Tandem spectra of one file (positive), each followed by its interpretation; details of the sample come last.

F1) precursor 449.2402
'70.0654','679' "C4H8N+" / '72.0811','177' "C4H10N+" / '86.0965','69' "C5H12N+" / '120.0810','258' "C8H10N+" / '128.0706','43' "C6H10NO2+" / '203.1026','999' "C8H15N2O4+" / '219.1496','111' "C13H19N2O+"
Interpretation: Likely formula C22H32N4O6 ([M+H]+, ion C22H33N4O6+). Likely class: Polypeptides. Estimated probability 0.99. Observed at 2.3 min.
Ranked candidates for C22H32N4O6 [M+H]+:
CC(C)C(N)C(=O)NC(Cc1ccccc1)C(=O)N1CCCC1C(=O)NC(CO)C(=O)O (in silico): 0.21
something else: 0.79

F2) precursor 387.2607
'55.0549','38' / '70.0657','56' "C4H8N+" / '72.0811','999' "C4H10N+" / '86.0964','225' "C5H12N+" / '118.0864','38' / '143.1179','390' "C7H15N2O+" / '144.0666','33' / '161.0920','48' "C6H13N2O3+" / '171.1129','409' "C8H15N2O2+" / '171.1499','87' "C9H19N2O+" / '189.1235','57' "C8H17N2O3+" / '199.1448','49' "C10H19N2O2+" / '217.1552','300' "C10H21N2O3+" / '225.1598','65' "C12H21N2O2+" / '270.1823','84'
Interpretation: Likely formula C18H34N4O5 ([M+H]+, ion C18H35N4O5+). Likely class: Polypeptides. Estimated probability 1.00. Observed at 2.3 min.

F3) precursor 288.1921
'55.0548','48' "C4H7+" / '72.0811','999' "C4H10N+" / '86.0966','226' "C5H12N+" / '129.1022','422' "C6H13N2O+" / '132.1020','217' "C6H14NO2+" / '143.1179','190' "C7H15N2O+" / '157.0972','205' "C7H13N2O2+" / '189.1235','220' "C8H17N2O3+ loss of C5H9NO"
Interpretation: Likely formula C13H25N3O4 ([M+H]+, ion C13H26N3O4+). Likely class: Polypeptides. Estimated probability 1.00. Observed at 2.3 min.
Ranked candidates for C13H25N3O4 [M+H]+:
Val-Gly-Ile, CCC(C)C(NC(=O)CNC(=O)C(N)C(C)C)C(=O)O: 0.34
Val-Gly-Leu, CC(C)CC(NC(=O)CNC(=O)C(N)C(C)C)C(=O)O: 0.09
something else: 0.57

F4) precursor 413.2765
'70.0655','837' "C4H8N+" / '72.0810','162' "C4H10N+" / '86.0966','156' "C5H12N+" / '169.1326','40' "C9H17N2O+" / '171.1493','109' "C9H19N2O+" / '187.1078','490' "C8H15N2O3+" / '199.1455','40' / '199.1800','48' "C11H23N2O+" / '215.1392','999' "C10H19N2O3+"
Interpretation: Likely formula C20H36N4O5 ([M+H]+, ion C20H37N4O5+). Likely class: Polypeptides. Estimated probability 0.99. Observed at 2.3 min.
Ranked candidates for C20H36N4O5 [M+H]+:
CC(C)C(N)C(=O)NC(C(=O)N1CCCC1C(=O)NC(C(=O)O)C(C)C)C(C)C (in silico): 0.06
CCC(C)C(NC(=O)C(N)CC(C)C)C(=O)N1CCCC1C(=O)NC(C)C(=O)O: 0.04
something else: 0.90

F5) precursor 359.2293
'70.0655','117' "C4H8N+" / '72.0811','999' "C4H10N+" / '86.0965','594' "C5H12N+" / '97.9080','41' / '117.1021','45' "C5H13N2O+" / '132.1021','127' "C6H14NO2+" / '143.1179','645' "C7H15N2O+" / '157.1342','50' "C8H17N2O+" / '171.1127','234' "C8H15N2O2+" / '189.1240','266' "C8H17N2O3+" / '228.1344','147' "C10H18N3O3+" / '231.1702','55' "C11H23N2O3+" / '291.8495','50'
Interpretation: Likely formula C16H30N4O5 ([M+H]+, ion C16H31N4O5+). Estimated probability 0.95. Observed at 2.4 min.

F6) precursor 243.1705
'70.0655','999' "C4H8N+" / '84.0447','42' "C4H6NO+" / '86.0966','260' "C5H12N+" / '130.0863','477' "C6H12NO2+" / '146.1178','87' "C7H16NO2+ loss of C5H7NO" / '243.1709','187' "precursor"
Interpretation: Likely formula C12H22N2O3 ([M+H]+, ion C12H23N2O3+). Likely class: Carboxylic acids and derivatives. Estimated probability 0.95. Observed at 2.4 min.

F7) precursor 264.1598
'70.0655','109' "C4H8N+" / '71.0687','40' / '111.0803','21' / '116.0707','585' "C5H10NO2+" / '117.0741','317' / '120.0809','370' "C8H10N+" / '121.0843','446' / '133.0887','20' / '165.0786','26' / '176.1071','19' / '218.1542','225' "C14H20NO+ loss of CH2O2" / '264.1606','999' "precursor"
Interpretation: Likely formula C15H21NO3 ([M+H]+, ion C15H22NO3+). Estimated probability 0.94. Observed at 2.4 min.
Ranked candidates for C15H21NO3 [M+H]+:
2-(4-methylpentanoylamino)-3-phenylpropanoic acid, CC(C)CCC(=O)NC(Cc1ccccc1)C(=O)O: 0.05
Phe-C6:0, CCCCCC(=O)NC(Cc1ccccc1)C(=O)O: 0.05
something else: 0.90

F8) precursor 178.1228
'56.8976','8' / '58.0655','36' "C3H8N+" / '89.0044','12' / '91.0541','35' "C7H7+ loss of C4H9NO" / '107.0852','21' "C8H11+ loss of C3H5NO" / '119.0491','110' "C8H7O+ loss of C3H9N" / '122.0964','25' "C8H12N+ loss of C3H4O" / '136.0754','13' "C8H10NO+ loss of C3H6" / '150.1278','144' "C10H16N+ loss of CO" / '160.0760','29' / '175.9121','10' / '178.1225','999' "precursor"
Interpretation: Composition C11H16NO+; not identified further. Estimated probability 0.99. Observed at 2.4 min.

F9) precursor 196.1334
'94.0652','144' "C6H8N+" / '107.0855','51' "C8H11+ loss of C3H7NO2" / '108.0807','48' "C7H10N+ loss of C4H8O2" / '112.0758','67' "C6H10NO+ loss of C5H8O" / '122.0964','45' "C8H12N+ loss of C3H6O2" / '133.1011','39' / '140.0706','803' "C7H10NO2+ loss of C4H8" / '150.1278','440' "C10H16N+ loss of CH2O2" / '178.1227','999' "C11H16NO+ loss of H2O" / '196.1333','457' "precursor"
Interpretation: Composition C11H18NO2+; not identified further. Estimated probability 1.00. Observed at 2.4 min.

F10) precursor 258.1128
'56.0500','48' "C3H6N+" / '85.0286','19' / '107.0492','89' "C7H7O+" / '118.0652','30' "C8H8N+" / '120.0444','59' "C7H6NO+" / '120.0808','130' "C8H10N+" / '121.0647','28' "C8H9O+" / '131.0491','22' "C9H7O+" / '138.0548','20' / '156.0808','28' "C11H10N+" / '157.0650','41' "C11H9O+" / '170.0602','24' "C11H8NO+ loss of C4H8O2" / '171.0801','89' "C12H11O+ loss of C3H5NO2" / '183.0677','17' / '184.0757','519' "C12H10NO+ loss of C3H6O2" / '185.0961','109' "C13H13O+ loss of C2H3NO2" / '186.0914','243' "C12H12NO+ loss of C3H4O2" / '195.0807','28' "C14H11O+ loss of CH5NO2" / '197.0833','33' / '212.1070','506' "C14H14NO+ loss of CH2O2" / '213.1151','26' / '214.1227','365' "C14H16NO+ loss of CO2" / '229.0861','18' / '240.1019','197' "C15H14NO2+ loss of H2O" / '258.1126','999' "precursor"
Interpretation: Level 4: C15H15NO3 | [M+H]+. Observed at 2.5 min.

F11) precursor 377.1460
'57.0340','82' "C3H5O+" / '61.0290','29' "C2H5O2+" / '69.0339','120' "C4H5O+" / '71.0495','38' "C4H7O+" / '75.0443','43' "C3H7O2+" / '81.0337','47' "C5H5O+" / '99.0441','103' "C5H7O2+" / '172.0870','93' "C10H10N3+" / '200.0821','39' "C11H10N3O+" / '216.0768','56' "C11H10N3O2+" / '243.0878','953' "C12H11N4O2+ from *n1c2nc(=O)[nH]c(=O)c-2nc2cc(C)c(C)cc21" / '359.1350','53' "C17H19N4O5+ loss of H2O" / '377.1458','999' "precursor"
Interpretation: Riboflavin, C17H20N4O6, [M+H]+, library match (level 2). SMILES Cc1cc2nc3c(=O)[nH]c(=O)nc-3n(CC(O)C(O)C(O)CO)c2cc1C. Compound class: Organoheterocyclic compounds > Pteridines and derivatives. Observed at 2.5 min.

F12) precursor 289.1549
'56.0500','38' / '91.0543','94' "C7H7+" / '105.0700','56' "C8H9+" / '108.0809','75' "C7H10N+" / '110.0965','999' "C7H12N+" / '117.0700','166' "C9H9+" / '129.0698','55' "C10H9+" / '143.0857','59' "C11H11+" / '145.0648','39' / '154.0864','393' "C8H12NO2+" / '157.1014','51' "C12H13+" / '171.1168','84' "C13H15+" / '183.1168','49' "C14H15+" / '185.0961','43' "C13H13O+" / '200.1069','64' "C13H14NO+ loss of C3H7NO2" / '200.1436','150' "C14H18N+ loss of C2H3NO3" / '210.1277','402' "C15H16N+ loss of CH5NO3" / '226.1222','74' "C15H16NO+ loss of CH5NO2" / '228.1384','393' "C15H18NO+ loss of CH3NO2" / '243.1490','120' "C15H19N2O+ loss of CH2O2" / '244.1344','49' / '245.1652','129' "C15H21N2O+ loss of CO2" / '271.1442','83' "C16H19N2O2+ loss of H2O" / '272.1283','178' "C16H18NO3+ loss of NH3" / '289.1547','745' "precursor"
Interpretation: Composition C16H21N2O3+; not identified further. Estimated probability 0.99. Observed at 2.5 min.

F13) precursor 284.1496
'57.0704','36' / '85.0650','60' "C5H9O+" / '91.0542','31' / '108.0808','530' "C7H10N+" / '126.0913','129' "C7H12NO+" / '136.0757','396' "C8H10NO+" / '153.0784','67' / '154.0863','999' "C8H12NO2+" / '176.1432','73' "C12H18N+" / '202.1225','31' / '220.1335','49' "C13H18NO2+ loss of CH2O2 + H2O" / '266.1388','364' "C14H20NO4+ loss of H2O" / '284.1493','97' "precursor"
Interpretation: Composition C14H22NO5+; not identified further. Estimated probability 0.99. Observed at 2.5 min.

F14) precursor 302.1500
'60.0812','56' "C3H10N+" / '70.0655','255' "C4H8N+" / '81.0701','172' "C6H9+" / '82.0655','34' / '85.0285','144' "C4H5O2+" / '86.0966','44' "C5H12N+" / '99.0805','398' "C6H11O+" / '114.0550','214' "C5H8NO2+" / '116.0706','248' "C5H10NO2+" / '125.0710','31' / '130.0650','144' "C9H8N+" / '132.0810','202' "C9H10N+" / '135.0802','89' "C9H11O+" / '144.0810','142' "C10H10N+" / '159.0918','999' "C10H11N2+" / '170.0600','276' "C11H8NO+" / '171.0768','77' "C7H11N2O3+" / '172.0760','45' "C11H10NO+" / '243.1230','73' / '257.1289','50' "C15H17N2O2+ loss of CH3NO" / '285.1234','465' "C16H17N2O3+ loss of NH3"
Interpretation: trp-pro, NC(Cc1c[nH]c2ccccc12)C(=O)N1CCCC1C(=O)O or a close isomer (C16H19N3O3, [M+H]+). Likely class: Carboxylic acids and derivatives. Estimated probability 0.91. Observed at 2.6 min.
Ranked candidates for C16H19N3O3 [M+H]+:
trp-pro, NC(Cc1c[nH]c2ccccc12)C(=O)N1CCCC1C(=O)O: 0.91
something else: 0.09

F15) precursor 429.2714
'70.0655','867' "C4H8N+" / '72.0810','36' / '101.0710','38' / '120.0807','98' "C8H10N+" / '129.1023','31' / '173.1285','196' "C8H17N2O2+" / '183.1493','45' "C10H19N2O+" / '201.1241','34' / '229.1548','999' "C11H21N2O3+" / '255.1094','37' / '273.0909','39' / '301.1171','32' / '326.1485','48' / '372.1536','33'
Interpretation: Likely formula C20H36N4O6 ([M+H]+, ion C20H37N4O6+). Estimated probability 0.98. Observed at 2.6 min.
Ranked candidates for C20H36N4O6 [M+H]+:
CCC(C)C(NC(=O)C1CCCN1C(=O)C(NC(=O)C(N)C(C)O)C(C)C)C(=O)O (in silico): 0.09
CC(C)CC(NC(=O)C1CCCN1C(=O)C(NC(=O)C(N)C(C)O)C(C)C)C(=O)O (in silico): 0.03
something else: 0.88

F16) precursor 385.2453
'70.0654','999' "C4H8N+" / '72.0811','138' "C4H10N+" / '86.0969','35' / '98.0963','68' "C6H12N+" / '127.0866','266' "C6H11N2O+" / '155.0815','294' "C7H11N2O2+" / '183.1498','88' "C10H19N2O+" / '226.1553','52' "C11H20N3O2+" / '229.1548','983' "C11H21N2O3+" / '254.1490','70' "C12H20N3O3+" / '286.1762','163' "C13H24N3O4+ loss of C5H9NO" / '385.2420','72' "precursor"
Interpretation: Likely formula C18H32N4O5 ([M+H]+, ion C18H33N4O5+). Likely class: Polypeptides. Estimated probability 0.95. Observed at 2.6 min.
Ranked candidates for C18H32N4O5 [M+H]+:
CC(C)CC(NC(=O)C1CCCN1C(=O)CNC(=O)C(N)C(C)C)C(=O)O (in silico): 0.04
CCC(C)C(NC(=O)C1CCCN1C(=O)CNC(=O)C(N)C(C)C)C(=O)O (in silico): 0.04
CCC(C)C(NC(=O)C1CCCN1C(=O)C(NC(=O)CN)C(C)C)C(=O)O (in silico): 0.03
something else: 0.89

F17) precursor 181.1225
'57.0712','86' / '83.0502','135' / '95.0491','56' "C6H7O+ loss of C5H10O" / '97.0649','63' "C6H9O+ loss of C5H8O" / '107.0855','42' "C8H11+ loss of C3H6O2" / '121.1012','83' "C9H13+ loss of C2H4O2" / '125.0597','378' "C7H9O2+ loss of C4H8" / '135.1170','42' "C10H15+ loss of CH2O2" / '145.1012','67' "C11H13+ loss of 2 H2O" / '163.1118','999' "C11H15O+ loss of H2O" / '181.1219','399' "precursor"
Interpretation: Likely formula C11H16O2 ([M+H]+, ion C11H17O2+). Estimated probability 0.95. Observed at 2.6 min.
Ranked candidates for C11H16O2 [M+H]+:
3-methyl-1-(7-oxabicyclo[2.2.1]heptan-2-yl)but-2-en-1-one, CC(C)=CC(=O)C1CC2CCC1O2: 0.09
2,2-dimethyl-5,6,7,8-tetrahydro-3H-chromen-4-one, CC1(C)CC(=O)C2=C(CCCC2)O1: 0.06
CC(C)=CC(=O)CC1CCCC1=O (in silico): 0.03
something else: 0.82

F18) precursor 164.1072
'69.0336','51' "C4H5O+ loss of C6H9N" / '79.0545','119' "C6H7+ loss of C4H7NO" / '81.0697','29' "C6H9+ loss of C4H5NO" / '84.0442','23' "C4H6NO+ loss of C6H8" / '86.0601','289' "C4H8NO+ loss of C6H6" / '93.0698','35' "C7H9+ loss of C3H5NO" / '96.0803','50' "C6H10N+ loss of C4H4O" / '98.0596','48' "C5H8NO+ loss of C5H6" / '105.0695','28' "C8H9+ loss of C2H5NO" / '107.0857','16' "C8H11+ loss of C2H3NO" / '108.0807','20' "C7H10N+ loss of C3H4O" / '108.0880','19' / '113.9634','28' / '118.0644','16' "C8H8N+ loss of C2H6O" / '122.1038','28' / '136.1113','76' "C9H14N+ loss of CO" / '146.1042','28' / '147.0433','59' / '164.1061','999' "precursor"
Interpretation: Composition C10H14NO+; not identified further. Estimated probability 0.99. Observed at 2.6 min.

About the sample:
Source given for the study: environmental samples
Instrument: Q Exactive
Preparation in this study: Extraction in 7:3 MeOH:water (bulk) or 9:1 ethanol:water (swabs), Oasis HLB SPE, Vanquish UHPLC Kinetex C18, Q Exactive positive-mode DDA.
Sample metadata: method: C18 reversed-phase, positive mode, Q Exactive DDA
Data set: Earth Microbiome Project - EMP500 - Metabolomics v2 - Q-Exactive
